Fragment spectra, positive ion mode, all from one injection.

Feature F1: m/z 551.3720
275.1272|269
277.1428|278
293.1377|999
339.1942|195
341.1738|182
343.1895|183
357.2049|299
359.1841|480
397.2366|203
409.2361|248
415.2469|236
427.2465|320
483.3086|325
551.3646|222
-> Ion formula probably C35H51O5+. Likely class: Prenol lipids. Estimated probability 0.76. RT = 10.1 min.
Peak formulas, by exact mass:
  483.3086 C30H43O5+ loss of C5H8
  427.2465 C26H35O5+
  415.2469 C25H35O5+
  409.2361 C26H33O4+
  397.2366 C25H33O4+
  359.1841 C21H27O5+
  357.2049 C22H29O4+
  343.1895 C21H27O4+
  341.1738 C21H25O4+
  339.1942 C22H27O3+
  293.1377 C16H21O5+
  277.1428 C16H21O4+
  275.1272 C16H19O4+

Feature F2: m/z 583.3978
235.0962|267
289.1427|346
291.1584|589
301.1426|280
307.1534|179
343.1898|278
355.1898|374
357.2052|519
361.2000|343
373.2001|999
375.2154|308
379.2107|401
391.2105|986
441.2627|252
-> C36H55O6+; most likely C36H54O6 as [M+H]+. No structure assigned. Estimated probability 0.95. RT = 10.2 min.
Peak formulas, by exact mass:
  441.2627 C27H37O5+
  391.2105 C22H31O6+
  379.2107 C21H31O6+
  375.2154 C22H31O5+
  373.2001 C22H29O5+
  361.2000 C21H29O5+
  357.2052 C22H29O4+
  355.1898 C22H27O4+
  343.1898 C21H27O4+
  307.1534 C17H23O5+
  301.1426 C18H21O4+
  291.1584 C17H23O4+
  289.1427 C17H21O4+
  235.0962 C13H15O4+

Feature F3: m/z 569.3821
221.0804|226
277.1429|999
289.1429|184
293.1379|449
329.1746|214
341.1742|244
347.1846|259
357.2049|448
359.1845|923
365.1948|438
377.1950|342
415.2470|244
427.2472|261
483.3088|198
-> C35H53O6+; most likely C35H52O6 as [M+H]+. No structure assigned. Estimated probability 0.91. RT = 10.2 min.
Peak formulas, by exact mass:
  483.3088 C30H43O5+ loss of C5H10O
  427.2472 C26H35O5+
  415.2470 C25H35O5+
  377.1950 C21H29O6+
  365.1948 C20H29O6+
  359.1845 C21H27O5+
  357.2049 C22H29O4+
  347.1846 C20H27O5+
  341.1742 C21H25O4+
  329.1746 C20H25O4+
  293.1379 C16H21O5+
  289.1429 C17H21O4+
  277.1429 C16H21O4+
  221.0804 C12H13O4+

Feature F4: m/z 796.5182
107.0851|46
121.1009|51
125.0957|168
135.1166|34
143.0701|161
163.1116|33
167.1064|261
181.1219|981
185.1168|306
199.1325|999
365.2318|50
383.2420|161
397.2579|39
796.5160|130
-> C43H70O12, seen as [M+NH4]+. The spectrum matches Trinactin, CCC1CC2CCC(O2)C(C)C(=O)OC(CC)CC2CCC(O2)C(C)C(=O)OC(CC)CC2CCC(O2)C(C)C(=O)OC(C)CC2CCC(O2)C(C)C(=O)O1 (MSI level 2). RT = 10.2 min.
Peak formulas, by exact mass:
  796.5160 C43H74NO12+ (precursor)
  397.2579 C22H37O6+
  383.2420 C21H35O6+
  365.2318 C21H33O5+
  199.1325 C11H19O3+
  185.1168 C10H17O3+
  181.1219 C11H17O2+
  167.1064 C10H15O2+
  163.1116 C11H15O+
  143.0701 C7H11O3+
  135.1166 C10H15+
  125.0957 C8H13O+
  121.1009 C9H13+
  107.0851 C8H11+

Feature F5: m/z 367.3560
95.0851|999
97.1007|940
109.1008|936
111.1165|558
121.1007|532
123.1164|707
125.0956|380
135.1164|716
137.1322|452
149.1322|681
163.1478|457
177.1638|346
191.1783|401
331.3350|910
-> C24H47O2+; most likely C24H46O2 as [M+H]+. No structure assigned. Estimated probability 0.72. RT = 10.2 min.
Peak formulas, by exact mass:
  331.3350 C24H43+ loss of 2 H2O
  191.1783 C14H23+
  177.1638 C13H21+
  163.1478 C12H19+
  149.1322 C11H17+
  137.1322 C10H17+
  135.1164 C10H15+
  125.0956 C8H13O+
  123.1164 C9H15+
  121.1007 C9H13+
  111.1165 C8H15+
  109.1008 C8H13+
  97.1007 C7H13+
  95.0851 C7H11+

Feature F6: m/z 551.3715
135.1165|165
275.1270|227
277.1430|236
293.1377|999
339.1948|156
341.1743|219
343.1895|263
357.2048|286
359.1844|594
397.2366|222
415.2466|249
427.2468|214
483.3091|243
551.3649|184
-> Ion formula probably C35H51O5+. Likely class: Prenol lipids. Estimated probability 0.76. RT = 10.3 min.
Peak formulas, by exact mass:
  483.3091 C30H43O5+ loss of C5H8
  427.2468 C26H35O5+
  415.2466 C25H35O5+
  397.2366 C25H33O4+
  359.1844 C21H27O5+
  357.2048 C22H29O4+
  343.1895 C21H27O4+
  341.1743 C21H25O4+
  339.1948 C22H27O3+
  293.1377 C16H21O5+
  277.1430 C16H21O4+
  275.1270 C16H19O4+
  135.1165 C10H15+

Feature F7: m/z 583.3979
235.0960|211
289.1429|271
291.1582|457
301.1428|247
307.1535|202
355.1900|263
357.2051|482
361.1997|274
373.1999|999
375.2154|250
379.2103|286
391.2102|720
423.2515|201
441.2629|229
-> C36H55O6+; most likely C36H54O6 as [M+H]+. No structure assigned. Estimated probability 0.95. RT = 10.3 min.
Peak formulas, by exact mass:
  441.2629 C27H37O5+
  423.2515 C27H35O4+
  391.2102 C22H31O6+
  379.2103 C21H31O6+
  375.2154 C22H31O5+
  373.1999 C22H29O5+
  361.1997 C21H29O5+
  357.2051 C22H29O4+
  355.1900 C22H27O4+
  307.1535 C17H23O5+
  301.1428 C18H21O4+
  291.1582 C17H23O4+
  289.1429 C17H21O4+
  235.0960 C13H15O4+

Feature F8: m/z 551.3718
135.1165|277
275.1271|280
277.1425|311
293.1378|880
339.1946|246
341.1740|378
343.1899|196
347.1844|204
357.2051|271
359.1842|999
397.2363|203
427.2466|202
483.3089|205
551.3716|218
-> Ion formula probably C35H51O5+. Likely class: Prenol lipids. Estimated probability 0.76. RT = 10.4 min.
Peak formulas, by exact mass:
  551.3716 C35H51O5+ (precursor)
  483.3089 C30H43O5+ loss of C5H8
  427.2466 C26H35O5+
  397.2363 C25H33O4+
  359.1842 C21H27O5+
  357.2051 C22H29O4+
  347.1844 C20H27O5+
  343.1899 C21H27O4+
  341.1740 C21H25O4+
  339.1946 C22H27O3+
  293.1378 C16H21O5+
  277.1425 C16H21O4+
  275.1271 C16H19O4+
  135.1165 C10H15+

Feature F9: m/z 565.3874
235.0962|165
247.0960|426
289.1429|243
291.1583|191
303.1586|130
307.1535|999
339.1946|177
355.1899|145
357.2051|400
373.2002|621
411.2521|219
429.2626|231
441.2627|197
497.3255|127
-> Ion formula C36H53O5+; adduct and structure open. Likely class: Prenol lipids. Estimated probability 0.92. RT = 10.5 min.
Peak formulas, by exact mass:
  497.3255 C31H45O5+ loss of C5H8
  441.2627 C27H37O5+
  429.2626 C26H37O5+
  411.2521 C26H35O4+
  373.2002 C22H29O5+
  357.2051 C22H29O4+
  355.1899 C22H27O4+
  339.1946 C22H27O3+
  307.1535 C17H23O5+
  303.1586 C18H23O4+
  291.1583 C17H23O4+
  289.1429 C17H21O4+
  247.0960 C14H15O4+
  235.0962 C13H15O4+

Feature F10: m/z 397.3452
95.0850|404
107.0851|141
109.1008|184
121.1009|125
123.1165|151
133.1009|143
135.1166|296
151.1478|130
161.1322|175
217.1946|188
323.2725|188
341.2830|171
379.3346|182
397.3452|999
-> Ion formula C28H45O+; adduct and structure open. Estimated probability 0.99. RT = 10.5 min.
Peak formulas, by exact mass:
  397.3452 C28H45O+ (precursor)
  379.3346 C28H43+ loss of H2O
  341.2830 C24H37O+ loss of C4H8
  323.2725 C24H35+ loss of C4H10O
  217.1946 C16H25+
  161.1322 C12H17+
  151.1478 C11H19+
  135.1166 C10H15+
  133.1009 C10H13+
  123.1165 C9H15+
  121.1009 C9H13+
  109.1008 C8H13+
  107.0851 C8H11+
  95.0850 C7H11+

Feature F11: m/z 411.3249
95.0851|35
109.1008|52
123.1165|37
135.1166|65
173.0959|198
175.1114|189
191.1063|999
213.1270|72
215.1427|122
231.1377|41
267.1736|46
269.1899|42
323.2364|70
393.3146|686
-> Ion formula C28H43O2+; adduct and structure open. Likely class: Steroids and steroid derivatives. Estimated probability 1.00. RT = 10.6 min.
Structure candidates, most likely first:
  C=C(CCC(C)C1CCC2C3=C(CCC21C)C1(C)CCC(O)CC1=CC3=O)C(C)C as [M+H]+ (in silico) 0.10
  Ergosterol peroxide, CC(C)C(C)C=CC(C)C1CCC2C1(C)CCC1C23C=CC2(CC(O)CCC12C)OO3 as [M+H-H2O]+ 0.04
  not listed 0.86
Peak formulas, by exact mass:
  393.3146 C28H41O+ loss of H2O
  323.2364 C23H31O+ loss of C5H12O
  269.1899 C19H25O+
  267.1736 C19H23O+
  231.1377 C15H19O2+
  215.1427 C15H19O+
  213.1270 C15H17O+
  191.1063 C12H15O2+
  175.1114 C12H15O+
  173.0959 C12H13O+
  135.1166 C10H15+
  109.1008 C8H13+

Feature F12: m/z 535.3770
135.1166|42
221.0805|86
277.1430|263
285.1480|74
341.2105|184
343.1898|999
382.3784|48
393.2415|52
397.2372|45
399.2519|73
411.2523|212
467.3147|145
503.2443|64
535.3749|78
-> Ion formula probably C35H51O4+. Likely class: Prenol lipids. Estimated probability 0.76. RT = 10.6 min.
Peak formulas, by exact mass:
  535.3749 C35H51O4+ (precursor)
  467.3147 C30H43O4+ loss of C5H8
  411.2523 C26H35O4+
  399.2519 C25H35O4+
  397.2372 C25H33O4+
  393.2415 C26H33O3+
  343.1898 C21H27O4+
  341.2105 C22H29O3+
  285.1480 C18H21O3+
  277.1430 C16H21O4+
  221.0805 C12H13O4+
  135.1166 C10H15+

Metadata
Source given for the study: soil microbial community
Acquired on: LTQ Orbitrap Velos Pro
Material: arid grassland soil
Time: 180 min after wet-up
Treatment: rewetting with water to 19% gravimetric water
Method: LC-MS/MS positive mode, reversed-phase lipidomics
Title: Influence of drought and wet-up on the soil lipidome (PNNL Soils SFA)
